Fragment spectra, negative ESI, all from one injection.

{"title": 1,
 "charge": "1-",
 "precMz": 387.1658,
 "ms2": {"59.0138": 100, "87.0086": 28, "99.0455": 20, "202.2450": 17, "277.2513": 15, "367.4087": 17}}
Ion formula C18H27O9-; adduct and structure open. Estimated probability 0.98. tR 16.4 min. Collision energy 30.
Assigned peaks: m/z 99.0455 C5H7O2-; m/z 87.0086 C3H3O3-; m/z 59.0138 C2H3O2-

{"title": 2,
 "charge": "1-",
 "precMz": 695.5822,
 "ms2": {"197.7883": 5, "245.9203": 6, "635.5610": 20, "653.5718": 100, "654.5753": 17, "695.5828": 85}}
Ion formula C42H79O7-; adduct and structure open. Estimated probability 0.99. tR 16.4 min. Collision energy 30.
Assigned peaks: m/z 695.5828 precursor; m/z 653.5718 C40H77O6- (C2H2O lost); m/z 635.5610 C40H75O5- (C2H4O2 lost)

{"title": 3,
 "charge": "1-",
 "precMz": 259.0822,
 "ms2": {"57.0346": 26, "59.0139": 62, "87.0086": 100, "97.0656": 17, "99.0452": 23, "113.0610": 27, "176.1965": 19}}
Ion formula C11H15O7-; adduct and structure open. Estimated probability 0.99. tR 16.4 min. Collision energy 30.
Assigned peaks: m/z 113.0610 C6H9O2- (C5H6O5 lost); m/z 99.0452 C5H7O2- (C6H8O5 lost); m/z 97.0656 C6H9O- (C5H6O6 lost); m/z 87.0086 C3H3O3- (C8H12O4 lost); m/z 59.0139 C2H3O2-; m/z 57.0346 C3H5O-

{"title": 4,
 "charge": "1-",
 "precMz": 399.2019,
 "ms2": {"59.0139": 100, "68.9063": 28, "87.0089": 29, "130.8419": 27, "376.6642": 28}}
Ion formula C20H31O8-; adduct and structure open. Estimated probability 0.91. tR 16.4 min. Collision energy 30.
Assigned peaks: m/z 87.0089 C3H3O3-; m/z 59.0139 C2H3O2-

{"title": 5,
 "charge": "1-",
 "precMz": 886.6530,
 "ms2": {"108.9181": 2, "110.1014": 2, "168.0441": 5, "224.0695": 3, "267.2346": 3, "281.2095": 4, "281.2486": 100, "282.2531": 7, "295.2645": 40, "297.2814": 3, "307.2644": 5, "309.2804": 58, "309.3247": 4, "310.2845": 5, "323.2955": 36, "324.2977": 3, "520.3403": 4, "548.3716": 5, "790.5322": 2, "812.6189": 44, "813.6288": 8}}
PC 39:2, C47H90NO8P, [M+CH3COO]-; phosphatidylcholine by its class-specific fragments. tR 16.4 min. Collision energy 30.
Assigned peaks: m/z 812.6189 C46H87NO8P- (C3H6O2 lost); m/z 548.3716 C28H55NO7P-; m/z 323.2955 C21H39O2-; m/z 309.2804 C20H37O2-; m/z 307.2644 C20H35O2-; m/z 295.2645 C19H35O2-; m/z 281.2486 C18H33O2-; m/z 168.0441 C4H11NO4P-

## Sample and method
Source: Caenorhabditis elegans
Instrument: Thermo Orbitrap ID-X Tribrid
Medium: NGM plates with OP50, 51 mM NaCl
Genotype: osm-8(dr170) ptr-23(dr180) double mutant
Method: negative mode lipidomics, C18
Time: day 1 adult
Material: whole worms (day 1 adults)
Run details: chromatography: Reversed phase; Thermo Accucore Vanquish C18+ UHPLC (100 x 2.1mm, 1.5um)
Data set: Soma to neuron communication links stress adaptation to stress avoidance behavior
